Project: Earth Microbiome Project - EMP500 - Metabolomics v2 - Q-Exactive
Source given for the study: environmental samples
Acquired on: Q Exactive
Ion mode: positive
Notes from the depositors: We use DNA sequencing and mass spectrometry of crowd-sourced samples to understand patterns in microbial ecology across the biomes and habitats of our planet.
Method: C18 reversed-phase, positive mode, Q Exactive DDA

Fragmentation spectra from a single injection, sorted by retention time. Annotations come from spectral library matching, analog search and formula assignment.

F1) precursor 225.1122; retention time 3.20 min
67.0545 ... 112 C5H7+ (C7H10O4 lost)
95.0491 ... 197 C6H7O+ (C6H10O3 lost)
99.0440 ... 142 C5H7O2+ (C7H10O2 lost)
107.0491 ... 364 C7H7O+ (C5H10O3 lost)
123.0804 ... 130 C8H11O+ (C4H6O3 lost)
133.1011 ... 232 C10H13+ (C2H4O4 lost)
143.0855 ... 130 C11H11+ (CH6O4 lost)
161.0961 ... 431 C11H13O+ (CH2O2 + H2O lost)
171.0803 ... 326 C12H11O+ (3 H2O lost)
179.1066 ... 345 C11H15O2+ (CH2O2 lost)
189.0909 ... 1000 C12H13O2+ (2 H2O lost)
207.1016 ... 357 C12H15O3+ (H2O lost)
207.1378 ... 334
225.1118 ... 287 precursor
Assignment: C12H17O4+; most likely C12H16O4 as [M+H]+. No structure assigned.

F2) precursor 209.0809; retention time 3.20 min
55.0184 ... 997 C3H3O+ (C8H10O3 lost)
93.0699 ... 154 C7H9+ (C4H4O4 lost)
103.0542 ... 280 C8H7+ (C3H6O4 lost)
121.0648 ... 357 C8H9O+ (C3H4O3 lost)
125.0597 ... 199
131.0491 ... 218 C9H7O+ (C2H6O3 lost)
145.0284 ... 460 C9H5O2+ (C2H8O2 lost)
149.0597 ... 560 C9H9O2+ (C2H4O2 lost)
153.0546 ... 165 C8H9O3+ (C3H4O lost)
163.0753 ... 141
177.0546 ... 1000 C10H9O3+ (CH4O lost)
181.0858 ... 143
191.0701 ... 548 C11H11O3+ (H2O lost)
209.0808 ... 642 precursor
Assignment: C11H12O4, [M+H]+: Sinapaldehyde or an isomer (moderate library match). c1(OC)cc(C=CC=O)cc(OC)c1O

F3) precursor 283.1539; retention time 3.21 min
70.0654 ... 58
71.0494 ... 353 C4H7O+
83.0494 ... 71 C5H7O+
93.0700 ... 76 C7H9+ (C8H14O5 lost)
95.0856 ... 71 C7H11+ (C8H12O5 lost)
97.0648 ... 72 C6H9O+ (C9H14O4 lost)
99.0441 ... 1000 C5H7O2+ (C10H16O3 lost)
123.0803 ... 68 C8H11O+ (C7H12O4 lost)
125.0598 ... 97 C7H9O2+ (C8H14O3 lost)
137.0961 ... 72 C9H13O+ (C6H10O4 lost)
165.0911 ... 131 C10H13O2+ (C5H10O3 lost)
183.1018 ... 71 C10H15O3+ (C5H8O2 lost)
265.1424 ... 82 C15H21O4+ (H2O lost)
283.1518 ... 468 precursor
Assignment: Composition C15H23O5+; not identified further.

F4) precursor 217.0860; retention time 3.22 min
128.0620 ... 21
156.0569 ... 376 C11H8O+•
173.0596 ... 16 C11H9O2+ (C2H4O lost)
174.0670 ... 17
184.0517 ... 92 C12H8O2+•
186.0682 ... 10
202.0623 ... 198 C12H10O3+•
217.0860 ... 1000 precursor
Assignment: Composition C13H13O3+; not identified further.

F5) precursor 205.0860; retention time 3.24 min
103.0541 ... 28 C8H7+ (C4H6O3 lost)
115.0542 ... 120 C9H7+ (C3H6O3 lost)
117.0699 ... 417 C9H9+ (C3H4O3 lost)
145.0648 ... 1000 C10H9O+ (C2H4O2 lost)
155.0603 ... 129
161.0597 ... 54 C10H9O2+ (C2H4O lost)
164.0403 ... 24
173.0597 ... 856 C11H9O2+ (CH4O lost)
190.0623 ... 104 C11H10O3+•
205.0860 ... 227 precursor
Assignment: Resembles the [M+H-H2O]+ spectrum of Sinapyl alcohol (COc1cc(C=CCO)cc(OC)c1O, m/z 193.0859); the precursor differs by +C. Ion formula C12H13O3+. Treat the relationship as a lead only.

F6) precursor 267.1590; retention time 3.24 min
99.0440 ... 156 C5H7O2+ (C10H16O2 lost)
101.0597 ... 94 C5H9O2+ (C10H14O2 lost)
121.1012 ... 100 C9H13+ (C6H10O4 lost)
123.0803 ... 150 C8H11O+ (C7H12O3 lost)
125.0597 ... 155 C7H9O2+ (C8H14O2 lost)
149.0961 ... 170 C10H13O+ (C5H10O3 lost)
167.1066 ... 183 C10H15O2+ (C5H8O2 lost)
189.1274 ... 150 C13H17O+ (C2H6O3 lost)
191.1065 ... 207 C12H15O2+ (C3H8O2 lost)
207.1379 ... 140 C13H19O2+ (C2H4O2 lost)
209.1172 ... 1000 C12H17O3+ (C3H6O lost)
231.1381 ... 132 C15H19O2+ (2 H2O lost)
249.1484 ... 370 C15H21O3+ (H2O lost)
267.1578 ... 573 precursor
Assignment: Composition C15H23O4+; not identified further.

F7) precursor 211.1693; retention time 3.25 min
69.0702 ... 137 C5H9+ (C8H14O2 lost)
81.0700 ... 153 C6H9+ (C7H14O2 lost)
95.0855 ... 323 C7H11+ (C6H12O2 lost)
107.0855 ... 200 C8H11+ (C5H12O2 lost)
109.1012 ... 1000 C8H13+ (C5H10O2 lost)
119.0855 ... 267
121.1011 ... 123 C9H13+ (C4H10O2 lost)
123.0803 ... 135 C8H11O+ (C5H12O lost)
133.1011 ... 220 C10H13+ (C3H10O2 lost)
135.1167 ... 864 C10H15+ (C3H8O2 lost)
137.0960 ... 186 C9H13O+ (C4H10O lost)
151.1481 ... 157 C11H19+ (C2H4O2 lost)
175.1480 ... 274 C13H19+ (2 H2O lost)
193.1586 ... 203 C13H21O+ (H2O lost)
Assignment: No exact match. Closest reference: 12-Hydroxy lauric acid, O=C(O)CCCCCCCCCCCO ([M+H-H2O]+ 199.1693), shifted by +12.0000 (+C). That gives C13H23O2+. The link is tentative.

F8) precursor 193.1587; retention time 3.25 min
81.0700 ... 124 C6H9+ (C7H12O lost)
83.0492 ... 185 C5H7O+ (C8H14 lost)
95.0854 ... 290 C7H11+ (C6H10O lost)
107.0854 ... 216 C8H11+ (C5H10O lost)
109.1011 ... 476 C8H13+ (C5H8O lost)
119.0854 ... 300 C9H11+ (C4H10O lost)
121.1011 ... 218 C9H13+ (C4H8O lost)
123.0803 ... 236 C8H11O+ (C5H10 lost)
133.1010 ... 245 C10H13+ (C3H8O lost)
135.1167 ... 583 C10H15+ (C3H6O lost)
137.0960 ... 246 C9H13O+ (C4H8 lost)
149.1324 ... 134 C11H17+ (C2H4O lost)
175.1480 ... 402 C13H19+ (H2O lost)
193.1585 ... 1000 precursor
Assignment: Composition C13H21O+; not identified further.

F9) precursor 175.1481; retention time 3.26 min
55.0547 ... 19 C4H7+ (C9H12 lost)
69.0702 ... 61 C5H9+ (C8H10 lost)
81.0699 ... 62 C6H9+ (C7H10 lost)
91.0540 ... 18
93.0698 ... 21 C7H9+ (C6H10 lost)
95.0854 ... 35 C7H11+ (C6H8 lost)
105.0698 ... 102 C8H9+ (C5H10 lost)
107.0854 ... 35 C8H11+ (C5H8 lost)
119.0854 ... 443 C9H11+ (C4H8 lost)
130.0651 ... 15
133.1010 ... 479 C10H13+ (C3H6 lost)
147.1167 ... 66 C11H15+ (C2H4 lost)
160.1247 ... 16
175.1480 ... 1000 precursor
Assignment: Composition C13H19+; not identified further.

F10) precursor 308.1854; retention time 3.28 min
93.0699 ... 24
121.0647 ... 1000 C8H9O+ (C9H17NO3 lost)
148.0755 ... 235 C9H10NO+ (C8H16O3 lost)
150.0912 ... 22
162.0772 ... 42
194.0810 ... 291 C10H12NO3+ (C7H14O lost)
308.1862 ... 41 precursor
Assignment: C17H26NO4+; most likely C17H25NO4 as [M+H]+. No structure assigned.
Ranked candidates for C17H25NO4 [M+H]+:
  0.17 CCCCCC(=O)CC(NCCc1ccc(O)cc1)C(=O)O (in silico)
  0.83 something else

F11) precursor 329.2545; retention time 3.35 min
70.0654 ... 84 C4H8N+
72.0809 ... 37 C4H10N+
109.1013 ... 65 C8H13+
115.0866 ... 109 C5H11N2O+
116.0705 ... 124 C5H10NO2+
123.0803 ... 41 C8H11O+
125.0961 ... 43 C8H13O+
137.0959 ... 37 C9H13O+ (C7H20N4O2 lost)
158.0924 ... 76 C6H12N3O2+ (C10H21NO lost)
158.1288 ... 39 C7H16N3O+ (C9H17NO2 lost)
167.1061 ... 69 C10H15O2+ (C6H18N4O lost)
203.1501 ... 180 C8H19N4O2+ (C8H14O lost)
242.1754 ... 164 C13H24NO3+ (C3H9N3 lost)
329.2542 ... 1000 precursor
Assignment: C16H33N4O3+; most likely C16H32N4O3 as [M+H]+. No structure assigned.
Ranked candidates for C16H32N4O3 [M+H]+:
  0.11 C10:0 N-Acyl Arginine, CCCCCCCCCC(=O)NC(CCCNC(=N)N)C(=O)O (in silico)
  0.89 something else

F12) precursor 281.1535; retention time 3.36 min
99.0440 ... 75 C5H7O2+ (C14H14 lost)
107.0491 ... 1000 C7H7O+ (C12H14O lost)
121.0646 ... 107 C8H9O+ (C11H12O lost)
127.1119 ... 78 C8H15O+ (C11H6O lost)
133.0647 ... 837 C9H9O+ (C10H12O lost)
135.0802 ... 55 C9H11O+ (C10H10O lost)
137.0961 ... 71 C9H13O+ (C10H8O lost)
145.0645 ... 59 C10H9O+ (C9H12O lost)
147.0803 ... 504 C10H11O+ (C9H10O lost)
161.0961 ... 109 C11H13O+ (C8H8O lost)
177.0908 ... 57 C11H13O2+ (C8H8 lost)
187.1116 ... 446 C13H15O+ (C6H6O lost)
245.1537 ... 59
263.1626 ... 72
Assignment: Composition C19H21O2+; not identified further.

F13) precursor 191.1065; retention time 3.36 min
91.0541 ... 90 C7H7+ (C5H8O2 lost)
95.0490 ... 151 C6H7O+ (C6H8O lost)
105.0697 ... 121 C8H9+ (C4H6O2 lost)
107.0490 ... 229 C7H7O+ (C5H8O lost)
109.0647 ... 376 C7H9O+ (C5H6O lost)
117.0697 ... 96 C9H9+ (C3H6O2 lost)
121.1010 ... 86 C9H13+ (C3H2O2 lost)
131.0853 ... 179 C10H11+ (C2H4O2 lost)
145.0646 ... 88 C10H9O+ (C2H6O lost)
145.1010 ... 630 C11H13+ (CH2O2 lost)
155.0853 ... 185 C12H11+ (2 H2O lost)
163.1115 ... 300 C11H15O+ (CO lost)
173.0959 ... 646 C12H13O+ (H2O lost)
191.1064 ... 1000 precursor
Assignment: Composition C12H15O2+; not identified further.

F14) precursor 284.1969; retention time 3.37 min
69.0701 ... 38
70.0654 ... 41 C4H8N+
83.0493 ... 28
86.0964 ... 111 C5H12N+ (C9H14N2O3 lost)
114.0662 ... 1000 C4H8N3O+ (C10H18O2 lost)
122.0711 ... 28
139.1117 ... 60 C9H15O+ (C5H11N3O2 lost)
146.0921 ... 25
150.0659 ... 31
171.1375 ... 30
206.1650 ... 95 C12H20N3+ (C2H6O3 lost)
234.1599 ... 134 C13H20N3O+ (CH6O2 lost)
252.1705 ... 682 C13H22N3O2+ (CH4O lost)
284.1964 ... 282 precursor
Assignment: C14H26N3O3+; most likely C14H25N3O3 as [M+H]+. No structure assigned.

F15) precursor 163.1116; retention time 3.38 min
79.0544 ... 83 C6H7+ (C5H8O lost)
81.0699 ... 45 C6H9+ (C5H6O lost)
91.0542 ... 53 C7H7+ (C4H8O lost)
93.0698 ... 130 C7H9+ (C4H6O lost)
95.0490 ... 49 C6H7O+ (C5H8 lost)
105.0334 ... 1000 C7H5O+ (C4H10 lost)
107.0854 ... 116 C8H11+ (C3H4O lost)
117.0697 ... 49 C9H9+ (C2H6O lost)
119.0855 ... 85 C9H11+ (C2H4O lost)
121.1010 ... 81 C9H13+ (C2H2O lost)
131.0490 ... 86
135.1167 ... 100 C10H15+ (CO lost)
145.1010 ... 111 C11H13+ (H2O lost)
163.1116 ... 526 precursor
Assignment: Composition C11H15O+; not identified further.

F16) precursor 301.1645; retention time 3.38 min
111.0440 ... 917 C6H7O2+ (C9H18O4 lost)
111.0803 ... 236 C7H11O+ (C8H14O5 lost)
121.1010 ... 286 C9H13+ (C6H12O6 lost)
135.1164 ... 377 C10H15+ (C5H10O6 lost)
145.1012 ... 292 C11H13+ (C4H12O6 lost)
153.1272 ... 563 C10H17O+ (C5H8O5 lost)
163.1116 ... 834 C11H15O+ (C4H10O5 lost)
173.0959 ... 219 C12H13O+ (C3H12O5 lost)
177.0544 ... 326
181.1220 ... 1000 C11H17O2+ (C4H8O4 lost)
191.1066 ... 817 C12H15O2+ (C3H10O4 lost)
227.1282 ... 802 C12H19O4+ (C3H6O2 lost)
255.1129 ... 666
301.1643 ... 482 precursor
Assignment: Best ion formula, uncertain: C15H25O6+.

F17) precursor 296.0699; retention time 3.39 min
93.0573 ... 124 C6H7N+•
99.0553 ... 148 C4H7N2O+ (C8H7NO3S lost)
108.0442 ... 391 C6H6NO+ (C6H8N2O3S lost)
134.0599 ... 725 C8H8NO+ (C4H6N2O3S lost)
136.0755 ... 638 C8H10NO+ (C4H4N2O3S lost)
146.0711 ... 172 C8H8N3+ (C4H6O4S lost)
160.0869 ... 179 C9H10N3+ (C3H4O4S lost)
162.0662 ... 120 C8H8N3O+ (C4H6O3S lost)
169.0358 ... 327
170.0400 ... 236
188.0818 ... 475 C10H10N3O+ (C2H4O3S lost)
194.0384 ... 233 C8H8N3OS+ (C4H6O3 lost)
198.0220 ... 940 C8H8NO3S+ (C4H6N2O lost)
296.0698 ... 1000 precursor
Assignment: [M+H]+ of C12H13N3O4S. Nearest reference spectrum Acetyl-sulfamethoxazole, CC(=O)Nc1ccc(S(=O)(=O)Nc2cc(C)on2)cc1; the fit is partial, so an isomer is as likely.

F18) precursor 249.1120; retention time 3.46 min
129.0697 ... 104 C10H9+ (C4H8O4 lost)
131.0854 ... 165 C10H11+ (C4H6O4 lost)
143.0854 ... 37 C11H11+ (C3H6O4 lost)
145.0646 ... 37 C10H9O+ (C4H8O3 lost)
157.0647 ... 62 C11H9O+ (C3H8O3 lost)
159.0804 ... 297 C11H11O+ (C3H6O3 lost)
161.0960 ... 88 C11H13O+ (C3H4O3 lost)
171.0802 ... 62 C12H11O+ (C2H6O3 lost)
187.0752 ... 220 C12H11O2+ (C2H6O2 lost)
189.0908 ... 118 C12H13O2+ (C2H4O2 lost)
199.0751 ... 42 C13H11O2+ (CH6O2 lost)
204.0780 ... 127 C12H12O3+•
231.1017 ... 84 C14H15O3+ (H2O lost)
249.1121 ... 1000 precursor
Assignment: Composition C14H17O4+; not identified further.

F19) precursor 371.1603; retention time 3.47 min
70.0655 ... 107 C4H8N+
91.0542 ... 61 C7H7+
105.0334 ... 39
115.0865 ... 167 C5H11N2O+
116.0707 ... 51 C5H10NO2+
121.0283 ... 1000 C7H5O2+
150.0549 ... 44 C8H8NO2+
174.0917 ... 36
187.1227 ... 30
190.0861 ... 835 C11H12NO2+ (C9H11NO3 lost)
215.1184 ... 84 C13H15N2O+ (C7H8O4 lost)
233.1292 ... 66 C13H17N2O2+ (C7H6O3 lost)
253.1183 ... 189 C12H17N2O4+ (C8H6O lost)
371.1618 ... 38 precursor
Assignment: C20H23N2O5+; most likely C20H22N2O5 as [M+H]+. No structure assigned.
Ranked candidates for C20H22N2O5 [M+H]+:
  0.12 O=C(Cc1ccccc1)NC(CCCNC(=O)c1ccccc1O)C(=O)O (in silico)
  0.88 something else

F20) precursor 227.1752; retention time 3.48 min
69.0701 ... 40
86.0965 ... 1000 C5H12N+ (C7H11NO2 lost)
98.0963 ... 39
114.0913 ... 120 C6H12NO+ (C6H11NO lost)
125.0959 ... 26
154.1589 ... 270 C10H20N+ (C2H3NO2 lost)
182.1538 ... 225 C11H20NO+ (CH3NO lost)
199.1802 ... 185 C11H23N2O+ (CO lost)
227.1753 ... 423 precursor
Assignment: Composition C12H23N2O2+; not identified further. Class: Carboxylic acids and derivatives.

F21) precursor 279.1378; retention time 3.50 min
81.0699 ... 80 C6H9+ (C13H10O2 lost)
107.0492 ... 86 C7H7O+ (C12H12O lost)
131.0491 ... 114 C9H7O+ (C10H12O lost)
132.0566 ... 78 C9H8O+•
135.0801 ... 50 C9H11O+ (C10H8O lost)
197.0597 ... 71 C13H9O2+ (C6H10 lost)
199.0751 ... 100 C13H11O2+ (C6H8 lost)
211.0753 ... 155 C14H11O2+ (C5H8 lost)
223.0752 ... 301 C15H11O2+ (C4H8 lost)
225.0906 ... 126 C15H13O2+ (C4H6 lost)
237.0910 ... 342 C16H13O2+ (C3H6 lost)
251.1064 ... 163 C17H15O2+ (C2H4 lost)
261.1272 ... 181 C19H17O+ (H2O lost)
279.1370 ... 1000 precursor
Assignment: Level 4: C19H19O2+.

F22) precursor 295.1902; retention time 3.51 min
81.0336 ... 382 C5H5O+
95.0855 ... 278 C7H11+
99.0441 ... 302 C5H7O2+ (C12H20O2 lost)
109.0284 ... 209 C6H5O2+ (C11H22O2 lost)
109.0647 ... 221 C7H9O+ (C10H18O3 lost)
123.0804 ... 228 C8H11O+ (C9H16O3 lost)
124.0757 ... 227
125.0595 ... 289 C7H9O2+ (C10H18O2 lost)
135.0804 ... 340 C9H11O+ (C8H16O3 lost)
151.0389 ... 1000 C8H7O3+ (C9H20O lost)
153.0912 ... 360 C9H13O2+ (C8H14O2 lost)
209.1171 ... 365 C12H17O3+ (C5H10O lost)
249.1464 ... 203
295.1879 ... 474 precursor
Assignment: Composition C17H27O4+; not identified further.

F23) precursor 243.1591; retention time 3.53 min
57.0339 ... 121 C3H5O+ (C10H18O3 lost)
59.0496 ... 87 C3H7O+ (C10H16O3 lost)
67.0545 ... 125 C5H7+ (C8H16O4 lost)
71.0493 ... 71 C4H7O+ (C9H16O3 lost)
81.0700 ... 481 C6H9+ (C7H14O4 lost)
83.0856 ... 216 C6H11+ (C7H12O4 lost)
93.0698 ... 160 C7H9+ (C6H14O4 lost)
109.1010 ... 69 C8H13+ (C5H10O4 lost)
111.0803 ... 64 C7H11O+ (C6H12O3 lost)
123.1167 ... 1000 C9H15+ (C4H8O4 lost)
133.1011 ... 373 C10H13+ (C3H10O4 lost)
151.1117 ... 91 C10H15O+ (C3H8O3 lost)
187.1327 ... 402 C10H19O3+ (C3H4O lost)
243.1585 ... 285 precursor
Assignment: C13H23O4+; most likely C13H22O4 as [M+H]+. No structure assigned.

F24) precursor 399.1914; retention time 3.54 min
84.0808 ... 1000 C5H10N+
91.0541 ... 26
107.0491 ... 48 C7H7O+
129.1021 ... 49 C6H13N2O+
130.0861 ... 30
202.1224 ... 426 C13H16NO+ (C9H11NO4 lost)
218.1175 ... 159 C13H16NO2+ (C9H11NO3 lost)
265.1544 ... 83 C14H21N2O3+ (C8H6O2 lost)
281.1493 ... 36
Assignment: C22H27N2O5+; most likely C22H26N2O5 as [M+H]+. No structure assigned.
Ranked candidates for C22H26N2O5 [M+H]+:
  0.18 O=C(Cc1ccccc1)NCCCCC(NC(=O)Cc1ccc(O)cc1)C(=O)O (in silico)
  0.82 something else

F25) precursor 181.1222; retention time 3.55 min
67.0545 ... 328 C5H7+ (C6H10O2 lost)
79.0543 ... 273 C6H7+ (C5H10O2 lost)
81.0700 ... 228 C6H9+ (C5H8O2 lost)
83.0492 ... 453 C5H7O+ (C6H10O lost)
93.0698 ... 485 C7H9+ (C4H8O2 lost)
95.0490 ... 258 C6H7O+ (C5H10O lost)
107.0855 ... 288 C8H11+ (C3H6O2 lost)
111.0803 ... 769 C7H11O+ (C4H6O lost)
121.1011 ... 553 C9H13+ (C2H4O2 lost)
135.1167 ... 339 C10H15+ (CH2O2 lost)
145.1011 ... 210 C11H13+ (2 H2O lost)
163.1116 ... 574 C11H15O+ (H2O lost)
171.0648 ... 230
181.1220 ... 1000 precursor
Assignment: Composition C11H17O2+; not identified further.

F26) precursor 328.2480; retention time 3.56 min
95.0855 ... 368 C7H11+
121.0647 ... 161 C8H9O+
128.1432 ... 208 C8H18N+
130.1227 ... 182 C7H16NO+ (C11H18O3 lost)
140.1071 ... 271 C8H14NO+ (C10H20O3 lost)
153.1273 ... 778 C10H17O+ (C8H17NO3 lost)
158.1174 ... 911 C8H16NO2+ (C10H18O2 lost)
170.1538 ... 190 C10H20NO+ (C8H14O3 lost)
252.1957 ... 306 C15H26NO2+ (C3H8O2 lost)
268.2265 ... 149 C16H30NO2+ (C2H4O2 lost)
270.2063 ... 1000 C15H28NO3+ (C3H6O lost)
292.2267 ... 141 C18H30NO2+ (2 H2O lost)
310.2363 ... 393
328.2486 ... 851 precursor
Assignment: Composition C18H34NO4+; not identified further.

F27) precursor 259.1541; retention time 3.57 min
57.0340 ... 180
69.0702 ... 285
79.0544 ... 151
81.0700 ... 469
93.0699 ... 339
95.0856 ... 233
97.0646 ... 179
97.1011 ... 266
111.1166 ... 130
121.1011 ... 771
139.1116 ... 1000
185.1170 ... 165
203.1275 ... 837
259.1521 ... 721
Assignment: Not annotated.

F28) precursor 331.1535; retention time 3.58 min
91.0543 ... 131 C7H7+
137.0597 ... 593 C8H9O2+ (C11H14O3 lost)
149.0598 ... 156 C9H9O2+ (C10H14O3 lost)
151.0753 ... 1000 C9H11O2+ (C10H12O3 lost)
163.0753 ... 243 C10H11O2+ (C9H12O3 lost)
189.0907 ... 300 C12H13O2+ (C7H10O3 lost)
195.0802 ... 154 C14H11O+ (C5H12O4 lost)
227.1063 ... 322 C15H15O2+ (C4H8O3 lost)
253.0852 ... 117 C16H13O3+ (C3H10O2 lost)
253.1220 ... 172 C17H17O2+ (C2H6O3 lost)
255.1015 ... 279 C16H15O3+ (C3H8O2 lost)
285.1123 ... 148 C17H17O4+ (C2H6O lost)
287.1275 ... 294 C17H19O4+ (C2H4O lost)
331.1514 ... 474 precursor
Assignment: Composition C19H23O5+; not identified further.

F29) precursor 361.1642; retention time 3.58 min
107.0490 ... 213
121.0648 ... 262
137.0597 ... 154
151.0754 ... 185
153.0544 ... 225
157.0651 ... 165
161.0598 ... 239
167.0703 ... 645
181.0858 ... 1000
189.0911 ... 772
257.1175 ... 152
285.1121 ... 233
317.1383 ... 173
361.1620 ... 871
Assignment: Unknown.

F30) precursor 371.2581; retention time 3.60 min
95.0856 ... 176 C7H11+
119.0853 ... 169 C9H11+
121.0284 ... 177 C7H5O2+
121.1010 ... 189 C9H13+
145.1014 ... 242 C11H13+
159.1167 ... 195 C12H15+
167.0701 ... 725 C9H11O3+
175.0753 ... 318 C11H11O2+ (C13H24O lost)
191.0700 ... 346 C11H11O3+ (C13H24 lost)
211.1477 ... 202 C16H19+ (C8H16O3 lost)
219.0641 ... 184
341.2463 ... 250 C23H33O2+ (CH2O lost)
353.2468 ... 1000 C24H33O2+ (H2O lost)
371.2580 ... 903 precursor
Assignment: Composition C24H35O3+; not identified further. Class: Steroids and steroid derivatives.
